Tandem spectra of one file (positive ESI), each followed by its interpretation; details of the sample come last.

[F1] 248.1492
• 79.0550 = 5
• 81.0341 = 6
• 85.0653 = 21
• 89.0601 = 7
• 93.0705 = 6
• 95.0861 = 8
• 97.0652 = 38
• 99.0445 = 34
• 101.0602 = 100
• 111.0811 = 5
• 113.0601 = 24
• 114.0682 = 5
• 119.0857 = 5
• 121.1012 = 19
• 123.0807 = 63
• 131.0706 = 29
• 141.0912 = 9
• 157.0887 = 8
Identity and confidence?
C11H22NO5+; most likely C11H18O5 as [M+NH4]+. No structure assigned. (p = 0.85). Elutes at 410 s.
Assigned peaks: m/z 79.0550 C6H7+; m/z 81.0341 C5H5O+; m/z 85.0653 C5H9O+; m/z 89.0601 C4H9O2+; m/z 93.0705 C7H9+; m/z 95.0861 C7H11+; m/z 97.0652 C6H9O+; m/z 99.0445 C5H7O2+; m/z 101.0602 C5H9O2+; m/z 111.0811 C7H11O+; m/z 113.0601 C6H9O2+; m/z 119.0857 C9H11+; m/z 121.1012 C9H13+; m/z 123.0807 C8H11O+; m/z 131.0706 C6H11O3+; m/z 141.0912 C8H13O2+

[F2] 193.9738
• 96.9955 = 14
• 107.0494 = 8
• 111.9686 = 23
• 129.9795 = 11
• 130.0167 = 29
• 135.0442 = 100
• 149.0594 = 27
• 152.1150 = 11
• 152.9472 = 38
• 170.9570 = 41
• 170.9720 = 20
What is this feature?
Unknown. Elutes at 412 s.

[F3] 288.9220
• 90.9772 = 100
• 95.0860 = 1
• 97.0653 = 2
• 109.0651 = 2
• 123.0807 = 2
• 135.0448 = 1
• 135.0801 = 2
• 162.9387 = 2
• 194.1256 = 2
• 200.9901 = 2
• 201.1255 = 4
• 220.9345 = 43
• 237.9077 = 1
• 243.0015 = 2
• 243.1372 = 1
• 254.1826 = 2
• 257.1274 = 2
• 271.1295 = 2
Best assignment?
Not annotated. Elutes at 414 s.

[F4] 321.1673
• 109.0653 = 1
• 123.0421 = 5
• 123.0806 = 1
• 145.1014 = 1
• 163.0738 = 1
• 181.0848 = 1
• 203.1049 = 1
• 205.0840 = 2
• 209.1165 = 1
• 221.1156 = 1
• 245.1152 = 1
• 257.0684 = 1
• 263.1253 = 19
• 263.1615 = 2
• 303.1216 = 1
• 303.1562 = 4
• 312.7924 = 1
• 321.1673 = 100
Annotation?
C16H26NaO5+; most likely C16H26O5 as [M+Na]+. No structure assigned. (p = 0.97). Elutes at 415 s.
Assigned peaks: m/z 109.0653 C7H9O+; m/z 123.0421 C5H8NaO2+; m/z 123.0806 C8H11O+; m/z 163.0738 C8H12NaO2+; m/z 181.0848 C8H14NaO3+; m/z 203.1049 C11H16NaO2+; m/z 205.0840 C10H14NaO3+; m/z 221.1156 C11H18NaO3+; m/z 245.1152 C13H18NaO3+ (C3H8O2 lost); m/z 263.1253 C13H20NaO4+ (C3H6O lost); m/z 321.1673 C16H26NaO5+ (precursor)

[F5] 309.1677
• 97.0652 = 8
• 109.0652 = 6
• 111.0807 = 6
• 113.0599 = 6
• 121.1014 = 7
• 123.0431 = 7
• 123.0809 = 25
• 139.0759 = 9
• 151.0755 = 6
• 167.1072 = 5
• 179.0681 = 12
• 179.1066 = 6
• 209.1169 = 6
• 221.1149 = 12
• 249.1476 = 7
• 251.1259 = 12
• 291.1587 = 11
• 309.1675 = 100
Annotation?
Composition C15H26NaO5+; not identified further. Another ion of the same compound would help confirm this. (p = 0.91). Elutes at 419 s.
Assigned peaks: m/z 97.0652 C6H9O+; m/z 109.0652 C7H9O+; m/z 111.0807 C7H11O+; m/z 113.0599 C6H9O2+; m/z 121.1014 C9H13+; m/z 123.0431 C5H8NaO2+; m/z 123.0809 C8H11O+; m/z 139.0759 C8H11O2+; m/z 151.0755 C9H11O2+; m/z 167.1072 C10H15O2+; m/z 179.0681 C8H12NaO3+; m/z 179.1066 C11H15O2+; m/z 221.1149 C11H18NaO3+ (C4H8O2 lost); m/z 249.1476 C13H22NaO3+ (C2H4O2 lost); m/z 251.1259 C12H20NaO4+ (C3H6O lost); m/z 291.1587 C15H24NaO4+ (H2O lost); m/z 309.1675 C15H26NaO5+ (precursor)

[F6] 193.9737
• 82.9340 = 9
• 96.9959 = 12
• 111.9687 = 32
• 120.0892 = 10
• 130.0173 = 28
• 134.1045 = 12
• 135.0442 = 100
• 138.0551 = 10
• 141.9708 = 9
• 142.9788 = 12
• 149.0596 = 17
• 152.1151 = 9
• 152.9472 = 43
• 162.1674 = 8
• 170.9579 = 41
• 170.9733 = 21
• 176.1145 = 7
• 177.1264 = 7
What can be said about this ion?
Not annotated. Elutes at 420 s.

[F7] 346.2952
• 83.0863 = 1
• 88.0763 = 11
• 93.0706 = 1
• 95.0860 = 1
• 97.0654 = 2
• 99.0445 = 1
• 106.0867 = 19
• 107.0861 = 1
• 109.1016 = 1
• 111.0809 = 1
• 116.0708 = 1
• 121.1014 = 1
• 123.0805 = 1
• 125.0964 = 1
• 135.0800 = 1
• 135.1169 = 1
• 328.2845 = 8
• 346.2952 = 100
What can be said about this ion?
Composition C19H40NO4+; not identified further. Class: Fatty Acyls. (p = 0.93). Elutes at 431 s.
Assigned peaks: m/z 83.0863 C6H11+; m/z 88.0763 C4H10NO+; m/z 93.0706 C7H9+; m/z 95.0860 C7H11+; m/z 97.0654 C6H9O+; m/z 99.0445 C5H7O2+; m/z 106.0867 C4H12NO2+; m/z 107.0861 C8H11+; m/z 109.1016 C8H13+; m/z 111.0809 C7H11O+; m/z 121.1014 C9H13+; m/z 125.0964 C8H13O+; m/z 135.0800 C9H11O+; m/z 135.1169 C10H15+; m/z 346.2952 C19H40NO4+ (precursor)

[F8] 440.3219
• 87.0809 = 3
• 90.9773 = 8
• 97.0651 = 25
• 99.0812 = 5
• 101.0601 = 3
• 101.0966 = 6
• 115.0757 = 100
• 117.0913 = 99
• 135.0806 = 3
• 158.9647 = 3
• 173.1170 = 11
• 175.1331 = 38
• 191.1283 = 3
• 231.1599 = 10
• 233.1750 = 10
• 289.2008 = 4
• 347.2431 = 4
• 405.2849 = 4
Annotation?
C21H46NO8+; most likely C21H42O8 as [M+NH4]+. No structure assigned. Class: Organooxygen compounds. (p = 0.97). Elutes at 431 s.
Structure candidates for C21H42O8 [M+NH4]+, most likely first: CC(O)COC(C)COC(C)COC(C)COC(C)COC(C)COCC1CO1 (in silico) 13%; not listed 87%
Assigned peaks: m/z 97.0651 C6H9O+; m/z 99.0812 C6H11O+; m/z 101.0966 C6H13O+; m/z 115.0757 C6H11O2+; m/z 117.0913 C6H13O2+; m/z 173.1170 C9H17O3+; m/z 175.1331 C9H19O3+; m/z 231.1599 C12H23O4+; m/z 233.1750 C12H25O4+

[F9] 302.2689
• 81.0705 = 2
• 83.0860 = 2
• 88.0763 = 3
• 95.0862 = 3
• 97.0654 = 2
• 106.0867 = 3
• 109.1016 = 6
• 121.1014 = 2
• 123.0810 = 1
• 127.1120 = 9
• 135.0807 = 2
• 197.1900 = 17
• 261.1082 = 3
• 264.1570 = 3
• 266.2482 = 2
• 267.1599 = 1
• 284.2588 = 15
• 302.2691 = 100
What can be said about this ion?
Composition C17H36NO3+; not identified further. (p = 0.93). Elutes at 432 s.
Assigned peaks: m/z 81.0705 C6H9+; m/z 83.0860 C6H11+; m/z 95.0862 C7H11+; m/z 97.0654 C6H9O+; m/z 109.1016 C8H13+; m/z 121.1014 C9H13+; m/z 123.0810 C8H11O+; m/z 127.1120 C8H15O+; m/z 135.0807 C9H11O+; m/z 197.1900 C13H25O+; m/z 266.2482 C17H32NO+ (2 H2O lost); m/z 284.2588 C17H34NO2+ (H2O lost); m/z 302.2691 C17H36NO3+ (precursor)

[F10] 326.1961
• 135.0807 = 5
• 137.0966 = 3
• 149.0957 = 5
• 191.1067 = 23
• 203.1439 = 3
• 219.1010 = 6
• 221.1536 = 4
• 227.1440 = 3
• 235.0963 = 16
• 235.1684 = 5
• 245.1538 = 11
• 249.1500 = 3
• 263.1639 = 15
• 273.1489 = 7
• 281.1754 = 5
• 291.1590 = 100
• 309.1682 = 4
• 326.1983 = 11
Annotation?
C17H28NO5+; most likely C17H24O5 as [M+NH4]+. No structure assigned. (p = 0.99). Elutes at 432 s.
Assigned peaks: m/z 135.0807 C9H11O+; m/z 149.0957 C10H13O+; m/z 191.1067 C12H15O2+; m/z 221.1536 C14H21O2+; m/z 245.1538 C16H21O2+ (CH7NO3 lost); m/z 273.1489 C17H21O3+ (2 H2O + NH3 lost); m/z 281.1754 C16H25O4+ (CH3NO lost); m/z 291.1590 C17H23O4+ (H2O + NH3 lost); m/z 326.1983 C17H28NO5+ (precursor)

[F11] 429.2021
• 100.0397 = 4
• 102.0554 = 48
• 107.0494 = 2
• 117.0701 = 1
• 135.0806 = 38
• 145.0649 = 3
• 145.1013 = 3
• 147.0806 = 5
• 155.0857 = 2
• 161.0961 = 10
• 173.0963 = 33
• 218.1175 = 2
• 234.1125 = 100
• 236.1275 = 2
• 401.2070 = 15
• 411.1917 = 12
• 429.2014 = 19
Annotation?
C23H29N2O6+; most likely C23H28N2O6 as [M+H]+. No structure assigned. (p = 0.83). Elutes at 433 s.
Structure candidates for C23H28N2O6 [M+H]+, most likely first: CC(C)(c1ccc(OCC(O)CNC=O)cc1)c1ccc(OCC2CNC(=O)O2)cc1 (in silico) 15%; not listed 85%
Assigned peaks: m/z 102.0554 C4H8NO2+; m/z 135.0806 C9H11O+; m/z 147.0806 C10H11O+; m/z 161.0961 C11H13O+; m/z 173.0963 C12H13O+; m/z 234.1125 C13H16NO3+; m/z 401.2070 C22H29N2O5+ (CO lost); m/z 411.1917 C23H27N2O5+ (H2O lost); m/z 429.2014 C23H29N2O6+ (precursor)

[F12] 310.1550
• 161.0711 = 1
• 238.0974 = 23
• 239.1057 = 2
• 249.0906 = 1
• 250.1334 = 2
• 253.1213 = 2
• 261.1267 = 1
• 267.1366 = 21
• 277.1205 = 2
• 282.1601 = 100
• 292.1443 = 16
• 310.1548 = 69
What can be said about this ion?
C18H20N3O2+; most likely C18H19N3O2 as [M+H]+. No structure assigned. (p = 0.99). Elutes at 434 s.
Assigned peaks: m/z 238.0974 C14H12N3O+ (C4H8O lost); m/z 267.1366 C16H17N3O+•; m/z 282.1601 C17H20N3O+ (CO lost); m/z 310.1548 C18H20N3O2+ (precursor)

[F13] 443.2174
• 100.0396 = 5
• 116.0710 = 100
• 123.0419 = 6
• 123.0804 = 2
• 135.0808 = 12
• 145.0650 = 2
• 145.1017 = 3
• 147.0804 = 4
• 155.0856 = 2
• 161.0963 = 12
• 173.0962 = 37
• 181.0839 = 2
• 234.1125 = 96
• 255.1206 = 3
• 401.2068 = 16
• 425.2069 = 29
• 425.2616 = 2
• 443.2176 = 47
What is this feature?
Composition C24H31N2O6+; not identified further. Class: Benzene and substituted derivatives. (p = 0.99). Elutes at 438 s.
Assigned peaks: m/z 100.0396 C4H6NO2+; m/z 116.0710 C5H10NO2+; m/z 135.0808 C9H11O+; m/z 147.0804 C10H11O+; m/z 161.0963 C11H13O+; m/z 173.0962 C12H13O+; m/z 234.1125 C13H16NO3+; m/z 443.2176 C24H31N2O6+ (precursor)

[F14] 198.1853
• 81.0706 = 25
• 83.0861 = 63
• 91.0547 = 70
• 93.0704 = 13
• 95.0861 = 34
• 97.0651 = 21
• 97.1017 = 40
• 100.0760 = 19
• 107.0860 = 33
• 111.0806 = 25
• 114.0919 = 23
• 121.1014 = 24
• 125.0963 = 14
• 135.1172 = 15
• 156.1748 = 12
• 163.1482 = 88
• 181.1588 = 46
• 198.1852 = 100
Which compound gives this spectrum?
Composition C12H24NO+; not identified further. (p = 1.00). Elutes at 438 s.
Assigned peaks: m/z 81.0706 C6H9+; m/z 83.0861 C6H11+; m/z 91.0547 C7H7+; m/z 93.0704 C7H9+; m/z 95.0861 C7H11+; m/z 97.0651 C6H9O+; m/z 97.1017 C7H13+; m/z 100.0760 C5H10NO+ (C7H14 lost); m/z 107.0860 C8H11+ (C4H13NO lost); m/z 111.0806 C7H11O+ (C5H13N lost); m/z 114.0919 C6H12NO+ (C6H12 lost); m/z 121.1014 C9H13+ (C3H11NO lost); m/z 125.0963 C8H13O+ (C4H11N lost); m/z 135.1172 C10H15+ (C2H9NO lost); m/z 156.1748 C10H22N+ (C2H2O lost); m/z 163.1482 C12H19+ (H2O + NH3 lost); m/z 181.1588 C12H21O+ (NH3 lost); m/z 198.1852 C12H24NO+ (precursor)

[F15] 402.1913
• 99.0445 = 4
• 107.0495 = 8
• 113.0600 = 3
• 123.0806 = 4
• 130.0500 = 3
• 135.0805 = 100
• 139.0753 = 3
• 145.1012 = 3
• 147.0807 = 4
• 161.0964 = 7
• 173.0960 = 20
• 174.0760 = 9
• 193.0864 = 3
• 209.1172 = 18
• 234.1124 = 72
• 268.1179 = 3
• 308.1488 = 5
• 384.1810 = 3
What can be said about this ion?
C22H28NO6+; most likely C22H27NO6 as [M+H]+. No structure assigned. Class: Benzene and substituted derivatives. (p = 0.94). Elutes at 440 s.
Structure candidates for C22H27NO6 [M+H]+, most likely first: CC(C)(c1ccc(OCC(O)CO)cc1)c1ccc(OCC2CNC(=O)O2)cc1 (in silico) 22%; not listed 78%
Assigned peaks: m/z 107.0495 C7H7O+; m/z 135.0805 C9H11O+; m/z 161.0964 C11H13O+; m/z 173.0960 C12H13O+; m/z 174.0760 C7H12NO4+; m/z 209.1172 C12H17O3+; m/z 234.1124 C13H16NO3+

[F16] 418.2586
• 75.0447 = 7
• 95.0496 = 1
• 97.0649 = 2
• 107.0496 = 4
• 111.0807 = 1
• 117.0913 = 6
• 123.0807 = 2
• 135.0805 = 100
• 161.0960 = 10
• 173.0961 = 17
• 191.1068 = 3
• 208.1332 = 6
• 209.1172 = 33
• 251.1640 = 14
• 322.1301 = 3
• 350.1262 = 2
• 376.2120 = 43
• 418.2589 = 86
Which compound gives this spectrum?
C24H36NO5+; most likely C24H35NO5 as [M+H]+. No structure assigned. Class: Benzene and substituted derivatives. (p = 0.99). Elutes at 440 s.
Structure candidates for C24H35NO5 [M+H]+, most likely first: CC(C)OCC(O)COc1ccc(C(C)(C)c2ccc(OCC(O)CN)cc2)cc1 (in silico) 14%; not listed 86%
Assigned peaks: m/z 75.0447 C3H7O2+; m/z 107.0496 C7H7O+; m/z 117.0913 C6H13O2+; m/z 135.0805 C9H11O+; m/z 161.0960 C11H13O+; m/z 173.0961 C12H13O+; m/z 208.1332 C12H18NO2+; m/z 209.1172 C12H17O3+; m/z 251.1640 C15H23O3+; m/z 376.2120 C21H30NO5+ (C3H6 lost); m/z 418.2589 C24H36NO5+ (precursor)

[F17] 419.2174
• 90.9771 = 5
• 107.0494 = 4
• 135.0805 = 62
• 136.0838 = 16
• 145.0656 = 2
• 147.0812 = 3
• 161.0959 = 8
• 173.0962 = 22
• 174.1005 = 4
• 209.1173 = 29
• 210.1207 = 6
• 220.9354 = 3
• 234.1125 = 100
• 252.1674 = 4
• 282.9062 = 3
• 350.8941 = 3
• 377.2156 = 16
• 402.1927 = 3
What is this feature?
C22H31N2O6+; most likely C22H27NO6 as [M+NH4]+. No structure assigned. Class: Benzene and substituted derivatives. (p = 0.95). Elutes at 444 s.
Structure candidates for C22H27NO6 [M+NH4]+, most likely first: CC(C)(c1ccc(OCC(O)CO)cc1)c1ccc(OCC2CNC(=O)O2)cc1 (in silico) 19%; not listed 81%
Assigned peaks: m/z 107.0494 C7H7O+; m/z 135.0805 C9H11O+; m/z 161.0959 C11H13O+; m/z 173.0962 C12H13O+; m/z 209.1173 C12H17O3+; m/z 234.1125 C13H16NO3+

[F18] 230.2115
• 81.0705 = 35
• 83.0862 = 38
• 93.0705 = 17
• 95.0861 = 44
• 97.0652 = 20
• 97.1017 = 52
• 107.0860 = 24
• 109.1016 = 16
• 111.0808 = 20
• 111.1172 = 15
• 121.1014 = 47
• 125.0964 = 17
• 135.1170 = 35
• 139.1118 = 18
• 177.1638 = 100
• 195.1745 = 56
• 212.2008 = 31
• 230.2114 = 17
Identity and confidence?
C13H28NO2+; most likely C13H27NO2 as [M+H]+. No structure assigned. (p = 0.80). Elutes at 450 s.
Structure candidates for C13H27NO2 [M+H]+, most likely first: NC(=O)CCCCCCCCCCCCO (in silico) 7%; 13-amino-tridecanoic acid, NCCCCCCCCCCCCC(=O)O 5%; 12-aminotridecanoic acid, CC(N)CCCCCCCCCCC(=O)O 5%; not listed 83%
Assigned peaks: m/z 81.0705 C6H9+; m/z 83.0862 C6H11+; m/z 93.0705 C7H9+; m/z 95.0861 C7H11+; m/z 97.0652 C6H9O+; m/z 97.1017 C7H13+; m/z 107.0860 C8H11+; m/z 109.1016 C8H13+; m/z 111.0808 C7H11O+; m/z 111.1172 C8H15+; m/z 121.1014 C9H13+; m/z 125.0964 C8H13O+; m/z 135.1170 C10H15+ (C3H13NO2 lost); m/z 177.1638 C13H21+ (2 H2O + NH3 lost); m/z 195.1745 C13H23O+ (H2O + NH3 lost); m/z 212.2008 C13H26NO+ (H2O lost); m/z 230.2114 C13H28NO2+ (precursor)

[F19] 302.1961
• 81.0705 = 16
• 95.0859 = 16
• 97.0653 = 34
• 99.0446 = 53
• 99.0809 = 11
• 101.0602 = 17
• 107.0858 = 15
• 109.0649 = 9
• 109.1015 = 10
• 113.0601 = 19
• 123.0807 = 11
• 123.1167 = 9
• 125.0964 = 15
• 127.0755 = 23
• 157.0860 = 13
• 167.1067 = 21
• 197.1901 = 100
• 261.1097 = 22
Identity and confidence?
Composition C15H28NO5+; not identified further. (p = 0.96). Elutes at 451 s.
Assigned peaks: m/z 81.0705 C6H9+; m/z 95.0859 C7H11+; m/z 97.0653 C6H9O+; m/z 99.0446 C5H7O2+; m/z 99.0809 C6H11O+; m/z 101.0602 C5H9O2+; m/z 107.0858 C8H11+; m/z 109.0649 C7H9O+; m/z 109.1015 C8H13+; m/z 113.0601 C6H9O2+; m/z 123.0807 C8H11O+; m/z 123.1167 C9H15+; m/z 125.0964 C8H13O+; m/z 127.0755 C7H11O2+; m/z 157.0860 C8H13O3+; m/z 167.1067 C10H15O2+; m/z 197.1901 C13H25O+

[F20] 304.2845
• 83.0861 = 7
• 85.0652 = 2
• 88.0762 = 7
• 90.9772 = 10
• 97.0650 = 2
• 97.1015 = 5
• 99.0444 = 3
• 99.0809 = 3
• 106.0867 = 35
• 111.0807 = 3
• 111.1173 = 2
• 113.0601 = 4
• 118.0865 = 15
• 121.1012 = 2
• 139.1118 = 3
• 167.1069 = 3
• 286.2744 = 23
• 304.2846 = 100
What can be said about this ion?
Composition C17H38NO3+; not identified further. (p = 0.99). Elutes at 461 s.
Structure candidates for C17H37NO3 [M+H]+, most likely first: CCCCCCCCCCC(O)CCN(CCO)CCO (in silico) 6%; CCCCCCCCCCCC(O)CN(CCO)CCO (in silico) 6%; not listed 88%
Assigned peaks: m/z 83.0861 C6H11+; m/z 85.0652 C5H9O+; m/z 88.0762 C4H10NO+; m/z 97.0650 C6H9O+; m/z 97.1015 C7H13+; m/z 99.0444 C5H7O2+; m/z 99.0809 C6H11O+; m/z 106.0867 C4H12NO2+; m/z 111.0807 C7H11O+; m/z 111.1173 C8H15+; m/z 113.0601 C6H9O2+; m/z 118.0865 C5H12NO2+; m/z 121.1012 C9H13+; m/z 139.1118 C9H15O+; m/z 286.2744 C17H36NO2+ (H2O lost); m/z 304.2846 C17H38NO3+ (precursor)

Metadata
Instrument: Q Exactive
Study design: Environmental metabolomics of seawater dissolved organic matter and sea spray aerosol collected during a spring dinoflagellate red tide at a coastal pier. Samples were taken on successive days to follow changes over the bloom.
Run type: blank
Method: positive mode
Project: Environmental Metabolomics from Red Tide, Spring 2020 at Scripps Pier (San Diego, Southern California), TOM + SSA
